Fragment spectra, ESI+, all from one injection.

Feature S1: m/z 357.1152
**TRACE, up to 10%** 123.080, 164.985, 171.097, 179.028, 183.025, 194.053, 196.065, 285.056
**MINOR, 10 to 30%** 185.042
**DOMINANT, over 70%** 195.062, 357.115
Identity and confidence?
Likely formula C14H22O9 ([M+Na]+, ion C14H22NaO9+). Confidence 0.91. Retention time: 2.3 min.
Peak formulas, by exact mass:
- m/z 185.042 C6H10NaO5+
- m/z 195.062 C8H12NaO4+
- m/z 357.115 precursor

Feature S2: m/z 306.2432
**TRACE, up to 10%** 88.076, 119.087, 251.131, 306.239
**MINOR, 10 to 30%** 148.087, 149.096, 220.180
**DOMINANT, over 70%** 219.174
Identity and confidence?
Ion formula C19H32NO2+; adduct and structure open. Likely class: Benzene and substituted derivatives. Confidence 1.00. Retention time: 5.4 min.
Peak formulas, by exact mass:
- m/z 88.076 C4H10NO+
- m/z 148.087 C10H12O+•
- m/z 149.096 C10H13O+
- m/z 219.174 C15H23O+
- m/z 220.180 C15H24O+•
- m/z 306.239 precursor

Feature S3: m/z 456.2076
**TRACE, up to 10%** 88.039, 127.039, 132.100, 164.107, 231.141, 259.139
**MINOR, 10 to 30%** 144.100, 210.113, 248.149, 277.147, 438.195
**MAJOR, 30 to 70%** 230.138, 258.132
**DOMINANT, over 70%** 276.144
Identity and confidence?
Likely formula C18H33NO12 ([M+H]+, ion C18H34NO12+). Confidence 0.98. Retention time: 0.4 min.
Possible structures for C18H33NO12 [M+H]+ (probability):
- CC(C)CC(NCC1(O)OCC(O)C(OC2OC(CO)C(O)C(O)C2O)C1O)C(=O)O, p=0.23
- CC(C)CC(NCC1(O)OC(CO)C(OC2OC(CO)C(O)C(O)C2O)C1O)C(=O)O, p=0.13
- something else, p=0.64
Peak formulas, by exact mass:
- m/z 88.039 C3H6NO2+
- m/z 127.039 C6H7O3+
- m/z 144.100 C7H14NO2+
- m/z 164.107 C10H14NO+
- m/z 230.138 C11H20NO4+
- m/z 248.149 C11H22NO5+
- m/z 258.132 C12H20NO5+
- m/z 276.144 C12H22NO6+
- m/z 438.195 C18H32NO11+

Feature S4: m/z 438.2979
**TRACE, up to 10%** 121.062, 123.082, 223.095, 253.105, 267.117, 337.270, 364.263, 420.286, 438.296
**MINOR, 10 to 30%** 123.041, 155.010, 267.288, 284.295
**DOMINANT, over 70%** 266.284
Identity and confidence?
Likely formula C21H44NO6P ([M+H]+, ion C21H45NO6P+). Likely class: Glycerophospholipids. Confidence 0.91. Retention time: 7.1 min.
Peak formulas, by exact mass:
- m/z 155.010 C3H8O5P+
- m/z 266.284 C18H36N+
- m/z 284.295 C18H38NO+
- m/z 420.286 C21H43NO5P+
- m/z 438.296 precursor

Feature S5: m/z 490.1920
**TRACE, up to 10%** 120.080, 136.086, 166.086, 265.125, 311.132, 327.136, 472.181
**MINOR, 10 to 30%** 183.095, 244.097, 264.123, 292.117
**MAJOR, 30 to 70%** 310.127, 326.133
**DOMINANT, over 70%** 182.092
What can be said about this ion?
Likely formula C21H31NO12 ([M+H]+, ion C21H32NO12+). Confidence 0.93. Retention time: 0.6 min.
Possible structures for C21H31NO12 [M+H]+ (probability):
- O=C(O)C(Cc1ccccc1)NCC1(O)OCC(O)C(OC2OC(CO)C(O)C(O)C2O)C1O, p=0.25
- NC(Cc1ccccc1)C(=O)OCC1(OC2OC(CO)C(O)C(O)C2O)OC(CO)C(O)C1O, p=0.04
- O=C(O)C(Cc1ccccc1)NCC1(O)OC(CO)C(OC2OC(CO)C(O)C(O)C2O)C1O (in silico), p=0.03
- O=C(O)C(Cc1ccccc1)NCC(=O)C(O)C(OC1OC(CO)C(O)C(O)C1O)C(O)CO (in silico), p=0.03
- something else, p=0.65
Peak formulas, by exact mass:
- m/z 120.080 C8H10N+
- m/z 166.086 C9H12NO2+
- m/z 182.092 C10H14O3+•
- m/z 244.097 C14H14NO3+
- m/z 264.123 C14H18NO4+
- m/z 292.117 C15H18NO5+
- m/z 310.127 C15H20NO6+
- m/z 326.133 C16H22O7+•
- m/z 472.181 C21H30NO11+

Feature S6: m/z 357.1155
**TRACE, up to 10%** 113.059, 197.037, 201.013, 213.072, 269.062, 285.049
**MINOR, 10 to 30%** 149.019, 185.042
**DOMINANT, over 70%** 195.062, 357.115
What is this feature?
Likely formula C14H22O9 ([M+Na]+, ion C14H22NaO9+). Confidence 0.97. Retention time: 3.0 min.
Peak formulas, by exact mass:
- m/z 113.059 C6H9O2+
- m/z 149.019 C6H6NaO3+
- m/z 185.042 C6H10NaO5+
- m/z 195.062 C8H12NaO4+
- m/z 213.072 C8H14NaO5+
- m/z 269.062 C10H14NaO7+
- m/z 357.115 precursor

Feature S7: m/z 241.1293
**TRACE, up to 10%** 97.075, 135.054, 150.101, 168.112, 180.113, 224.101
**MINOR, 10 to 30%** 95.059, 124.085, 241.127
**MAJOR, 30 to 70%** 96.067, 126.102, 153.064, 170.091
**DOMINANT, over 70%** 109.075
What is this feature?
[M+H]+ of Anserine (C10H16N4O3); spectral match. Cn1cncc1CC(N=C(O)CCN)C(=O)O. (Peptidomimetics). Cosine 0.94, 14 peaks. Retention time: 0.2 min.
Peak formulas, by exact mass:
- m/z 97.075 C5H9N2+ from *Cc1cncn1C
- m/z 109.075 C6H9N2+
- m/z 124.085 C6H10N3+
- m/z 126.102 C6H12N3+
- m/z 135.054 C7H7N2O+
- m/z 168.112 C8H14N3O+
- m/z 170.091 C7H12N3O2+
- m/z 180.113 C9H14N3O+
- m/z 241.127 precursor

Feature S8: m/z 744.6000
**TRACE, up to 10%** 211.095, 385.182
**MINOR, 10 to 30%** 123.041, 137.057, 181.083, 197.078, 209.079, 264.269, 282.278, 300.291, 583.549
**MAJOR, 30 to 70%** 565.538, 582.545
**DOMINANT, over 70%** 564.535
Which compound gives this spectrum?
[M+H]+ of HexCer 36:1;O3, C42H81NO9. Confidence 0.90. Retention time: 10.6 min.
Peak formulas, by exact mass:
- m/z 211.095 C11H15O4+
- m/z 282.278 C18H36NO+
- m/z 385.182 C19H29O8+
- m/z 564.535 C36H70NO3+
- m/z 582.545 C36H72NO4+

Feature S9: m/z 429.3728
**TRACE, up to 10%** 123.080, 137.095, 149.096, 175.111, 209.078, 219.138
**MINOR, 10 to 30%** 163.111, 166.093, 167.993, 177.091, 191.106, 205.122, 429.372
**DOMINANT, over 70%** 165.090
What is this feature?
Ion formula C29H49O2+; adduct and structure open. Likely class: Prenol lipids. Confidence 0.98. Retention time: 10.5 min.
Possible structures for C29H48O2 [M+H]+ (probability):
- Cc1c(C)c2c(c(C)c1O)CCC(C)(C=CCC(C)CCCC(C)CCCC(C)C)O2, p=0.26
- something else, p=0.74
Peak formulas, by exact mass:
- m/z 137.095 C9H13O+
- m/z 149.096 C10H13O+
- m/z 163.111 C11H15O+
- m/z 165.090 C10H13O2+
- m/z 175.111 C12H15O+
- m/z 177.091 C11H13O2+
- m/z 191.106 C12H15O2+
- m/z 205.122 C13H17O2+
- m/z 219.138 C14H19O2+
- m/z 429.372 precursor

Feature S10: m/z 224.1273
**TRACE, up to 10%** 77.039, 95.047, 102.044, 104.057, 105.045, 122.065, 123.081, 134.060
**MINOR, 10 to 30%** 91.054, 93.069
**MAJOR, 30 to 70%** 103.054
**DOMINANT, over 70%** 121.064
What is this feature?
Ion formula C12H18NO3+; adduct and structure open. Confidence 1.00. Retention time: 1.1 min.
Peak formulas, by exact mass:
- m/z 77.039 C6H5+
- m/z 91.054 C7H7+
- m/z 93.069 C7H9+
- m/z 103.054 C8H7+
- m/z 121.064 C8H9O+
- m/z 134.060 C8H8NO+

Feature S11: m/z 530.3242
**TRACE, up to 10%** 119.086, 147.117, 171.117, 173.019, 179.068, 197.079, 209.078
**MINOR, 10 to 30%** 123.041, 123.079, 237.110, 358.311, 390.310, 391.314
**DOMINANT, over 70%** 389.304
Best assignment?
Level 3: LPE 22:4 | C27H48NO7P | [M+H]+. Retention time: 7.2 min.
Peak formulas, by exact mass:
- m/z 119.086 C9H11+
- m/z 147.117 C11H15+
- m/z 173.019 C3H10O6P+
- m/z 197.079 C10H13O4+
- m/z 389.304 C25H41O3+

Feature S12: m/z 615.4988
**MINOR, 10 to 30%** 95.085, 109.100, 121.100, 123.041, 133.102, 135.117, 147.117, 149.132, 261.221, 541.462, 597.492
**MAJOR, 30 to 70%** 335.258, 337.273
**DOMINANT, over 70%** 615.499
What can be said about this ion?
Tentative composition C39H67O5+. Retention time: 9.8 min.
Peak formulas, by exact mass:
- m/z 95.085 C7H11+
- m/z 121.100 C9H13+
- m/z 133.102 C10H13+
- m/z 135.117 C10H15+
- m/z 147.117 C11H15+
- m/z 149.132 C11H17+
- m/z 261.221 C18H29O+
- m/z 335.258 C21H35O3+
- m/z 337.273 C21H37O3+
- m/z 541.462 C36H61O3+
- m/z 615.499 precursor

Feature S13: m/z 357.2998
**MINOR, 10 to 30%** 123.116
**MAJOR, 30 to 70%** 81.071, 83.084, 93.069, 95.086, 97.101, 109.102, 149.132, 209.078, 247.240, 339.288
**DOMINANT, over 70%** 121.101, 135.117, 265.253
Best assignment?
MG 18:1, C21H40O4, [M+H]+ (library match). Double-bond position and branching are not determined. Class: monoacylglycerol. Retention time: 8.5 min.
Peak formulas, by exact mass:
- m/z 83.084 C6H11+
- m/z 93.069 C7H9+
- m/z 95.086 C7H11+
- m/z 97.101 C7H13+
- m/z 121.101 C9H13+
- m/z 123.116 C9H15+
- m/z 135.117 C10H15+
- m/z 149.132 C11H17+
- m/z 247.240 C18H31+
- m/z 265.253 C18H33O+
- m/z 339.288 C21H39O3+

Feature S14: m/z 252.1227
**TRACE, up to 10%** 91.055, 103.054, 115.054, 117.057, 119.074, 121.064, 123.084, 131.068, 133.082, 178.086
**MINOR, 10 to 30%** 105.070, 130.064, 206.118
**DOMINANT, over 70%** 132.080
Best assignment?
Likely formula C13H17NO4 ([M+H]+, ion C13H18NO4+). Likely class: Carboxylic acids and derivatives. Confidence 0.99. Retention time: 2.5 min.
Possible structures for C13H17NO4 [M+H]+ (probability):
- 2-[(2-ethoxy-2-oxoethyl)amino]-3-phenylpropanoic acid, CCOC(=O)CNC(Cc1ccccc1)C(=O)O, p=0.21
- something else, p=0.79
Peak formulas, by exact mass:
- m/z 91.055 C7H7+
- m/z 103.054 C8H7+
- m/z 105.070 C8H9+
- m/z 130.064 C9H8N+
- m/z 132.080 C9H10N+
- m/z 178.086 C10H12NO2+
- m/z 206.118 C12H16NO2+

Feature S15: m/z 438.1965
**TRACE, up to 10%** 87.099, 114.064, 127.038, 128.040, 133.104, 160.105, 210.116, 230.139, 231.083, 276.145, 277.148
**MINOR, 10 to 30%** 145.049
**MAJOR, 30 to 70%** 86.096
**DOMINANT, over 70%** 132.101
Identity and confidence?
Ion formula C18H32NO11+; adduct and structure open. Confidence 0.97. Retention time: 0.4 min.
Peak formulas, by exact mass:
- m/z 86.096 C5H12N+
- m/z 132.101 C6H14NO2+
- m/z 145.049 C6H9O4+
- m/z 230.139 C11H20NO4+

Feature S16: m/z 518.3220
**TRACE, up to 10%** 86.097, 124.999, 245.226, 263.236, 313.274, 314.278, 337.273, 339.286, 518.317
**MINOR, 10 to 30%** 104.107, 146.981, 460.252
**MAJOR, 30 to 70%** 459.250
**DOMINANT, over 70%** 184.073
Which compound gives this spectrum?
Ion formula C24H50NNaO7P+; adduct and structure open. Likely class: Glycerophospholipids. Confidence 1.00. Retention time: 7.1 min.
Peak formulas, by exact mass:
- m/z 86.097 C5H12N+
- m/z 104.107 C5H14NO+
- m/z 146.981 C2H5NaO4P+
- m/z 245.226 C18H29+
- m/z 263.236 C18H31O+
- m/z 313.274 C19H37O3+
- m/z 518.317 precursor

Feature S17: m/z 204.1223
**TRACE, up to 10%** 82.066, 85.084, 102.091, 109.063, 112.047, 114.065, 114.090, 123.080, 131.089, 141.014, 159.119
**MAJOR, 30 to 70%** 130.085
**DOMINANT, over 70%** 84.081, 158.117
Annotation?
Ion formula C9H18NO4+; adduct and structure open. Likely class: Carboxylic acids and derivatives. Confidence 1.00. Retention time: 0.5 min.
Peak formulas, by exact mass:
- m/z 84.081 C5H10N+
- m/z 102.091 C5H12NO+
- m/z 130.085 C6H12NO2+
- m/z 158.117 C8H16NO2+

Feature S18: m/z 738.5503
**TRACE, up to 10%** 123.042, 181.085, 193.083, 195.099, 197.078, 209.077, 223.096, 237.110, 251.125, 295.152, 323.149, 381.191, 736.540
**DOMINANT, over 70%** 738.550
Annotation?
[M+Na]+ of HexCer 34:1;O3, C40H77NO9. This ion alone may not settle the call. Confidence 0.92. Retention time: 10.0 min.
Peak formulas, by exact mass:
- m/z 181.085 C10H13O3+
- m/z 193.083 C9H14NaO3+
- m/z 195.099 C9H16NaO3+
- m/z 197.078 C8H14NaO4+
- m/z 223.096 C12H15O4+
- m/z 251.125 C12H20NaO4+
- m/z 323.149 C17H23O6+
- m/z 381.191 C20H29O7+
- m/z 738.550 precursor

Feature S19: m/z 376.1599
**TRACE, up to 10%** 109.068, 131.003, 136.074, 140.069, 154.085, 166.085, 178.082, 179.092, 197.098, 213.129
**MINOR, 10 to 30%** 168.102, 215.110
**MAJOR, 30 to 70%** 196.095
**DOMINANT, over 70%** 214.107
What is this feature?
Likely formula C16H25NO9 ([M+H]+, ion C16H26NO9+). Confidence 0.92. Retention time: 0.7 min.
Peak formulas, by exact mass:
- m/z 154.085 C8H12NO2+
- m/z 166.085 C9H12NO2+
- m/z 168.102 C9H14NO2+
- m/z 196.095 C10H14NO3+
- m/z 214.107 C10H16NO4+

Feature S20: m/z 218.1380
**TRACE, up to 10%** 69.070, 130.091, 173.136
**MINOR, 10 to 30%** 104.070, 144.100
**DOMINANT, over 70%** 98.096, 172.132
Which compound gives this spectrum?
Ion formula C10H20NO4+; adduct and structure open. Likely class: Carboxylic acids and derivatives. Confidence 1.00. Retention time: 1.0 min.
Peak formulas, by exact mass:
- m/z 69.070 C5H9+
- m/z 98.096 C6H12N+
- m/z 104.070 C4H10NO2+
- m/z 144.100 C7H14NO2+
- m/z 172.132 C9H18NO2+

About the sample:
Source given for the study: food metagenome
MS platform: maXis
Study design: Untargeted metabolomics of food samples from an Amazonian community along an urbanization gradient, compared with foods from a New York setting. Foods were extracted in ethanol and profiled by LC-MS/MS; no intervention design.
Preparation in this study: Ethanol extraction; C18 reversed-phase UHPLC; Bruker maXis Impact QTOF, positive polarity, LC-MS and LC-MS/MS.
Sample metadata: method: C18 RP-UHPLC, maXis Impact, positive mode; material: food; extract: ethanol; setting: Amazon food; food: Toasted bread with butter and turkey ham
Data set: UrbanizationGradient Foods
Repository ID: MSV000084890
